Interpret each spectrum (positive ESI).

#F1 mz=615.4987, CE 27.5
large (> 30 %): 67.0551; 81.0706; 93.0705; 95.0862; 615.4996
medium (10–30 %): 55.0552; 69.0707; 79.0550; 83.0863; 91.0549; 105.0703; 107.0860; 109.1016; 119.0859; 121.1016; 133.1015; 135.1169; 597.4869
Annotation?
C39H67O5+; most likely C39H66O5 as [M+H]+. No structure assigned. Class: Glycerolipids.

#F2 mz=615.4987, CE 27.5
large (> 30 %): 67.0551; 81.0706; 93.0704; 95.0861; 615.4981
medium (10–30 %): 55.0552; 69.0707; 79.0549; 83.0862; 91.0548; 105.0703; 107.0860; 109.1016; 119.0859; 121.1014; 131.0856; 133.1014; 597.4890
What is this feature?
C39H67O5+; most likely C39H66O5 as [M+H]+. No structure assigned. Class: Glycerolipids.

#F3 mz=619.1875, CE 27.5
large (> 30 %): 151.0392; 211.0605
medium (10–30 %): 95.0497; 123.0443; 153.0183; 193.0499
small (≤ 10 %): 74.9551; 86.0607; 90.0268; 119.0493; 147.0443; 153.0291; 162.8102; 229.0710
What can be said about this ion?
Ion formula probably C26H35O17+.

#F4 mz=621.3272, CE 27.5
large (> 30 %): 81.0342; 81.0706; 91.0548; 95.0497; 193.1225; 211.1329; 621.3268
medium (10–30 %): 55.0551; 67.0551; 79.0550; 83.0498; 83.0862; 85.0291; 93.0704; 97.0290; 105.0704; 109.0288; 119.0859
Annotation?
Ion formula probably C33H49O11+.

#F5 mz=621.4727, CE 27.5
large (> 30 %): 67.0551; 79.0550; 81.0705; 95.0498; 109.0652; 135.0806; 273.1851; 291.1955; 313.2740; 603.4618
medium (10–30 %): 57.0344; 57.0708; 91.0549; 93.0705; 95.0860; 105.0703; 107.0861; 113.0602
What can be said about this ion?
Ion formula C37H65O7+; adduct and structure open.

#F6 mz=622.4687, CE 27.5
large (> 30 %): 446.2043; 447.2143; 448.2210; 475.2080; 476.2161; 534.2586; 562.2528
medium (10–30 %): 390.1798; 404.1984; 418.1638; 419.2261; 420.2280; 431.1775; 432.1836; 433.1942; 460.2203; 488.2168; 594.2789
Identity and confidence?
Not annotated.

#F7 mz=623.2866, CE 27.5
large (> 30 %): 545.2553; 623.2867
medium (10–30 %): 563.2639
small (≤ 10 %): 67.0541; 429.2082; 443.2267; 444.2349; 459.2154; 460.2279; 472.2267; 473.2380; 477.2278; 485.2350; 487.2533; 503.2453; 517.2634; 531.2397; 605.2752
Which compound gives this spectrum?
C36H39N4O6+; most likely C36H38N4O6 as [M+H]+. No structure assigned. Class: Tetrapyrroles and derivatives.
Structure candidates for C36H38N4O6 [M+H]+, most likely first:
- 0.10 C=Cc1c(C)c2cc3nc(cc4nc(cc5[nH]c(cc1[nH]2)c(C)c5CCC(=O)O)C(CCC(=O)O)=C4C)C(C)=C3C(C)OC(C)=O
- 0.05 C=Cc1c(C)c2cc3nc(cc4nc(cc5[nH]c(cc1[nH]2)c(C)c5C(C)OC(C)=O)C(C)=C4CCC(=O)O)C(CCC(=O)O)=C3C
- 0.85 none of these

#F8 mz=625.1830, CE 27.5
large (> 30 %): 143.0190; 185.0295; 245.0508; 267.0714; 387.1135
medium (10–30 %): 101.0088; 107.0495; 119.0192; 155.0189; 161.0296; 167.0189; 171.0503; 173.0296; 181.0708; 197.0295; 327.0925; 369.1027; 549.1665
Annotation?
Unknown.

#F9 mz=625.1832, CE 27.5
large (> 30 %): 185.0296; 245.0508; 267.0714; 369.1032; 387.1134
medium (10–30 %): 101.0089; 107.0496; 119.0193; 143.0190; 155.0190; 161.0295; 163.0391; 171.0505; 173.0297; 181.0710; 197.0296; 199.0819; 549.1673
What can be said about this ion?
Unknown.

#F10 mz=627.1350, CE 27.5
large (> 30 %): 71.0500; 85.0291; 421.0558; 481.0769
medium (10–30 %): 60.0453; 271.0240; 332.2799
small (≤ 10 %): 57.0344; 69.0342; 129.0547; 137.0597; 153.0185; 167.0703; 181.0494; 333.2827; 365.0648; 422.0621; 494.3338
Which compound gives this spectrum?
C30H27O15+; most likely C30H26O15 as [M+H]+. No structure assigned. Class: Flavonoids.

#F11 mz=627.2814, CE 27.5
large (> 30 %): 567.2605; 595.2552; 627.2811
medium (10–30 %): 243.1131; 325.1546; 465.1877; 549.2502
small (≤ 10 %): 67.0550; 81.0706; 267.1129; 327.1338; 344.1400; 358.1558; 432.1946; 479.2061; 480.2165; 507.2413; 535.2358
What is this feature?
C35H39N4O7+; most likely C35H38N4O7 as [M+H]+. No structure assigned. Class: Tetrapyrroles and derivatives.
Structure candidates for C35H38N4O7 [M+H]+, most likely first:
- 0.11 C=CC1=C(C)C(=CC2=NC(=C3c4[nH]c(Cc5[nH]c(C=O)c(C)c5CC)c(C)c4C(=O)C3C(=O)OC)C(CCC(=O)O)C2C)NC1=O
- 0.89 none of these

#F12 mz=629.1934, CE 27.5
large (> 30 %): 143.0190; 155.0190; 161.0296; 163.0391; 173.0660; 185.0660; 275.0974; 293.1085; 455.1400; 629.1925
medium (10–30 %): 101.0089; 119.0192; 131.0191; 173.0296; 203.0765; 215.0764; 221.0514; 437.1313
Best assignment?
Formula only (level 4): C24H27F3N8O9, [M+H]+.

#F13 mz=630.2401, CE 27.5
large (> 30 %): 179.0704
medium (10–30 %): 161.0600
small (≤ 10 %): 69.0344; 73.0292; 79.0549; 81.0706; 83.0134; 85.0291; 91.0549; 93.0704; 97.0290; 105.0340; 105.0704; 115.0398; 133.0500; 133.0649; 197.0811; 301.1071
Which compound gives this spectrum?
C28H40NO15+; most likely C28H36O15 as [M+NH4]+. No structure assigned.

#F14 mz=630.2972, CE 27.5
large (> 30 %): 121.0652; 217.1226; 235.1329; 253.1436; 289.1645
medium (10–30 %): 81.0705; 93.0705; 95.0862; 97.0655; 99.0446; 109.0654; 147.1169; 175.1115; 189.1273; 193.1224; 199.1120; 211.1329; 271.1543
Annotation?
C26H48NO16+; most likely C26H44O16 as [M+NH4]+. No structure assigned.
Structure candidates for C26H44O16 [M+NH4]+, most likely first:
- 0.17 CC(CC=CCC(C)C(CC(=O)O)OC1OC(CO)C(O)C(O)C1O)C(CC(=O)O)OC1OC(CO)C(O)C(O)C1O
- 0.83 none of these

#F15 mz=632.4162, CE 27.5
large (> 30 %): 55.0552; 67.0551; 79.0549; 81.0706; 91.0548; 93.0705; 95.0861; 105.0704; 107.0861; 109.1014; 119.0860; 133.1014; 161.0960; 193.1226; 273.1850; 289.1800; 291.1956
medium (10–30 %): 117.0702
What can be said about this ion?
C36H58NO8+; most likely C36H54O8 as [M+NH4]+. No structure assigned.

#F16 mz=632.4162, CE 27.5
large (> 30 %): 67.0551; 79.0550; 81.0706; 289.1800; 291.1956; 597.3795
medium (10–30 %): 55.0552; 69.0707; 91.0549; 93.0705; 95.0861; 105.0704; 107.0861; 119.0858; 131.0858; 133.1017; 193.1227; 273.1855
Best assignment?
C36H58NO8+; most likely C36H54O8 as [M+NH4]+. No structure assigned.

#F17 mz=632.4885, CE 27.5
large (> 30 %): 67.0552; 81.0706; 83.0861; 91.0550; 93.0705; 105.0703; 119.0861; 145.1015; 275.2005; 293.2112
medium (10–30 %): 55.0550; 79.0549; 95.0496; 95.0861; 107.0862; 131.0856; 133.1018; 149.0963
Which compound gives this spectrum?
Ion formula C38H66NO6+; adduct and structure open.

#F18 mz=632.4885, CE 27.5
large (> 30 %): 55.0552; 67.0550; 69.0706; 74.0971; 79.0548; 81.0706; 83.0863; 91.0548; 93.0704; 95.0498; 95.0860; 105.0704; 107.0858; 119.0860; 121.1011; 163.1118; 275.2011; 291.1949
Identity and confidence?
Ion formula C38H66NO6+; adduct and structure open.

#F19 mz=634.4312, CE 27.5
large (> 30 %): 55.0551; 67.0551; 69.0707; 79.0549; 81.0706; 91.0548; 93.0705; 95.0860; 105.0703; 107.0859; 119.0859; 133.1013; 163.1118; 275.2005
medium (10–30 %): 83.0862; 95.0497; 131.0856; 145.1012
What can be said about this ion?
C36H60NO8+; most likely C36H56O8 as [M+NH4]+. No structure assigned.

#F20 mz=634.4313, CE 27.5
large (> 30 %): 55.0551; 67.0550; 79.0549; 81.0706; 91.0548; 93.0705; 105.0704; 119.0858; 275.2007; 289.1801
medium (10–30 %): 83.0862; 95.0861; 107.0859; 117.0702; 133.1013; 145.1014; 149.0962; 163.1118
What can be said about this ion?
C36H60NO8+; most likely C36H56O8 as [M+NH4]+. No structure assigned.

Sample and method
Source given for the study: Nyssa sinensis
Acquired on: Q Exactive
Project: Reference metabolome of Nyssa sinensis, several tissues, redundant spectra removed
